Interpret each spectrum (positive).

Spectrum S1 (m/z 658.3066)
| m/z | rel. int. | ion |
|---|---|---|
| 81.0341 | 522 | C5H5O+ |
| 85.0290 | 354 | C4H5O2+ |
| 95.0497 | 433 | C6H7O+ |
| 97.0287 | 151 | C5H5O2+ |
| 109.0286 | 158 | C6H5O2+ |
| 119.0494 | 159 | C8H7O+ |
| 119.0857 | 156 | C9H11+ |
| 121.1013 | 199 | C9H13+ |
| 123.0442 | 172 | C7H7O2+ |
| 127.0390 | 296 | C6H7O3+ |
| 133.1011 | 161 | C10H13+ |
| 147.0439 | 999 | C9H7O2+ |
| 163.1115 | 160 | C11H15O+ |
| 175.1481 | 138 | C13H19+ |
| 203.1432 | 215 | C14H19O+ |
| 297.1845 | 744 | C20H25O2+ |
| 315.1952 | 897 | C20H27O3+ |
| 395.0970 | 255 | C18H19O10+ |
Result: Likely formula C31H44O14 ([M+NH4]+, ion C31H48NO14+). Likely class: Prenol lipids. Estimated probability 0.99. Energy setting: 27.5.

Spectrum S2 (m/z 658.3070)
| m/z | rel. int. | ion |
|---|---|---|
| 81.0341 | 577 | C5H5O+ |
| 85.0290 | 327 | C4H5O2+ |
| 95.0496 | 486 | C6H7O+ |
| 97.0288 | 151 | C5H5O2+ |
| 109.0287 | 194 | C6H5O2+ |
| 119.0493 | 178 | C8H7O+ |
| 119.0857 | 180 | C9H11+ |
| 121.1014 | 205 | C9H13+ |
| 123.0442 | 155 | C7H7O2+ |
| 127.0391 | 253 | C6H7O3+ |
| 133.1013 | 200 | C10H13+ |
| 147.0440 | 999 | C9H7O2+ |
| 163.1118 | 157 | C11H15O+ |
| 203.1428 | 179 | C14H19O+ |
| 297.1847 | 793 | C20H25O2+ |
| 315.1952 | 948 | C20H27O3+ |
| 357.2053 | 162 |  |
| 395.0970 | 267 | C18H19O10+ |
Result: Likely formula C31H44O14 ([M+NH4]+, ion C31H48NO14+). Likely class: Prenol lipids. Estimated probability 0.99. Energy setting: 27.5.

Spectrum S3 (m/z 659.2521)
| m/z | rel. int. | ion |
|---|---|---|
| 123.0806 | 10 |  |
| 389.1051 | 21 | C14H22NaO11+ |
| 393.1886 | 9 |  |
| 411.1987 | 107 | C19H32NaO8+ |
| 439.1953 | 46 | C20H32NaO9+ |
| 555.2416 | 16 | C25H40NaO12+ |
| 573.2516 | 165 | C25H42NaO13+ loss of C3H2O3 |
| 574.2583 | 10 |  |
| 615.2620 | 282 | C27H44NaO14+ loss of CO2 |
| 616.2637 | 18 |  |
| 659.2514 | 999 | C28H44NaO16+ (precursor) |
Result: Likely formula C28H44O16 ([M+Na]+, ion C28H44NaO16+). Estimated probability 0.98. Energy setting: 27.5.

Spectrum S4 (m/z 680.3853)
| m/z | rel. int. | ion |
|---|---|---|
| 69.0707 | 180 | C5H9+ |
| 81.0706 | 466 | C6H9+ |
| 95.0860 | 320 | C7H11+ |
| 105.0702 | 186 | C8H9+ |
| 107.0859 | 187 | C8H11+ |
| 109.1015 | 413 | C8H13+ |
| 119.0858 | 279 | C9H11+ |
| 133.1011 | 236 | C10H13+ |
| 147.1168 | 549 | C11H15+ |
| 159.1169 | 201 | C12H15+ |
| 161.1326 | 420 | C12H17+ |
| 175.1482 | 315 | C13H19+ |
| 187.1481 | 191 | C14H19+ |
| 193.1223 | 567 | C12H17O2+ |
| 207.1380 | 297 | C13H19O2+ |
| 221.1536 | 236 | C14H21O2+ |
| 257.2263 | 999 | C19H29+ |
| 303.2317 | 890 | C20H31O2+ |
Result: Likely formula C32H54O14 ([M+NH4]+, ion C32H58NO14+). Likely class: Prenol lipids. Estimated probability 0.99. Energy setting: 27.5.

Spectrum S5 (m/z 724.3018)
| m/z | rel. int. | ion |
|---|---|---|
| 55.0551 | 45 | C4H7+ |
| 71.0498 | 44 | C4H7O+ |
| 83.0498 | 433 | C5H7O+ |
| 85.0290 | 999 | C4H5O2+ |
| 111.0444 | 284 | C6H7O2+ |
| 127.0391 | 70 | C6H7O3+ |
| 129.0547 | 152 | C6H9O3+ |
| 171.0651 | 918 | C8H11O4+ |
| 231.0862 | 236 | C10H15O6+ |
Result: Level 4: C31H46O18 | [M+NH4]+. Energy setting: 27.5.

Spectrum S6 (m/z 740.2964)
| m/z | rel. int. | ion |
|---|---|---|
| 69.0342 | 445 | C4H5O+ |
| 81.0341 | 409 | C5H5O+ |
| 85.0290 | 945 | C4H5O2+ |
| 87.0082 | 387 | C3H3O3+ |
| 97.0289 | 436 | C5H5O2+ |
| 99.0445 | 166 | C5H7O2+ |
| 105.0186 | 391 | C3H5O4+ |
| 109.0287 | 651 | C6H5O2+ |
| 127.0390 | 999 | C6H7O3+ |
| 133.1013 | 189 | C10H13+ |
| 145.0495 | 195 | C6H9O4+ |
| 169.0495 | 152 | C8H9O4+ |
| 189.0393 | 215 | C7H9O6+ |
| 209.1535 | 438 | C13H21O2+ |
| 213.0394 | 229 | C9H9O6+ |
| 231.0497 | 326 | C9H11O7+ |
| 273.0603 | 687 | C11H13O8+ |
| 461.0915 | 160 |  |
Result: Likely formula C31H46O19 ([M+NH4]+, ion C31H50NO19+). Estimated probability 0.98. Energy setting: 27.5.

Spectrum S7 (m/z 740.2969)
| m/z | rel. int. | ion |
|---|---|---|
| 55.0551 | 97 | C4H7+ |
| 83.0498 | 999 | C5H7O+ |
| 111.0443 | 897 | C6H7O2+ |
| 129.0547 | 76 | C6H9O3+ |
| 151.0753 | 40 | C9H11O2+ |
| 171.0651 | 285 | C8H11O4+ |
| 231.0862 | 338 | C10H15O6+ |
Result: Likely formula C31H46O19 ([M+NH4]+, ion C31H50NO19+). Likely class: Organooxygen compounds. Estimated probability 0.90. Energy setting: 27.5.

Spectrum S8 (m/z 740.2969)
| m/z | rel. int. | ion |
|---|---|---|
| 55.0550 | 40 | C4H7+ |
| 83.0497 | 413 | C5H7O+ |
| 85.0290 | 999 | C4H5O2+ |
| 111.0444 | 257 | C6H7O2+ |
| 127.0391 | 69 | C6H7O3+ |
| 129.0547 | 111 | C6H9O3+ |
| 151.0753 | 44 | C9H11O2+ |
| 171.0651 | 914 | C8H11O4+ |
| 231.0861 | 261 | C10H15O6+ |
Result: Likely formula C31H46O19 ([M+NH4]+, ion C31H50NO19+). Likely class: Organooxygen compounds. Estimated probability 0.94. Energy setting: 27.5.

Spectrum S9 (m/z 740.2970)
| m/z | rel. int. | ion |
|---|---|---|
| 69.0343 | 454 | C4H5O+ |
| 81.0342 | 414 | C5H5O+ |
| 85.0291 | 879 | C4H5O2+ |
| 87.0083 | 386 | C3H3O3+ |
| 97.0289 | 455 | C5H5O2+ |
| 99.0446 | 145 | C5H7O2+ |
| 105.0186 | 413 | C3H5O4+ |
| 109.0288 | 585 | C6H5O2+ |
| 127.0391 | 999 | C6H7O3+ |
| 133.1013 | 182 | C10H13+ |
| 145.0495 | 205 | C6H9O4+ |
| 169.0496 | 135 | C8H9O4+ |
| 189.0395 | 224 | C7H9O6+ |
| 209.1536 | 394 | C13H21O2+ |
| 213.0395 | 200 | C9H9O6+ |
| 231.0499 | 344 | C9H11O7+ |
| 273.0604 | 648 | C11H13O8+ |
| 461.0923 | 162 | C18H21O14+ |
Result: Likely formula C31H46O19 ([M+NH4]+, ion C31H50NO19+). Estimated probability 0.98. Energy setting: 27.5.

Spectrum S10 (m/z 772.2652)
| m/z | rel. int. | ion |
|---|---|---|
| 69.0343 | 39 |  |
| 71.0499 | 54 | C4H7O+ |
| 73.0292 | 74 | C3H5O2+ |
| 83.0499 | 36 |  |
| 85.0290 | 100 | C4H5O2+ |
| 97.0289 | 64 | C5H5O2+ |
| 117.0337 | 48 | C8H5O+ |
| 129.0547 | 36 |  |
| 135.0441 | 74 | C8H7O2+ |
| 145.0284 | 123 | C9H5O2+ |
| 163.0389 | 999 | C9H7O3+ |
| 177.0546 | 187 | C10H9O3+ |
| 178.0581 | 61 |  |
| 325.0916 | 191 | C15H17O8+ |
Result: Likely formula C34H42O19 ([M+NH4]+, ion C34H46NO19+). Likely class: Cinnamic acids and derivatives. Estimated probability 0.98. Energy setting: 27.5.

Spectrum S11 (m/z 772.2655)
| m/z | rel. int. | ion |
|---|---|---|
| 57.0344 | 49 | C3H5O+ |
| 69.0343 | 69 | C4H5O+ |
| 71.0499 | 86 | C4H7O+ |
| 73.0291 | 197 | C3H5O2+ |
| 83.0498 | 70 | C5H7O+ |
| 85.0290 | 193 | C4H5O2+ |
| 97.0289 | 100 | C5H5O2+ |
| 107.0495 | 53 | C7H7O+ |
| 111.0444 | 53 | C6H7O2+ |
| 115.0393 | 63 | C5H7O3+ |
| 129.0548 | 68 | C6H9O3+ |
| 133.0496 | 41 | C5H9O4+ |
| 135.0441 | 130 | C8H7O2+ |
| 145.0285 | 64 | C9H5O2+ |
| 147.0652 | 40 | C6H11O4+ |
| 153.0546 | 112 | C8H9O3+ |
| 163.0389 | 999 | C9H7O3+ |
| 325.0916 | 301 | C15H17O8+ |
Result: Likely formula C34H42O19 ([M+NH4]+, ion C34H46NO19+). Likely class: Cinnamic acids and derivatives. Estimated probability 0.98. Energy setting: 27.5.

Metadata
Source given for the study: Leonurus japonicus
Mass spectrometer: Q Exactive
Data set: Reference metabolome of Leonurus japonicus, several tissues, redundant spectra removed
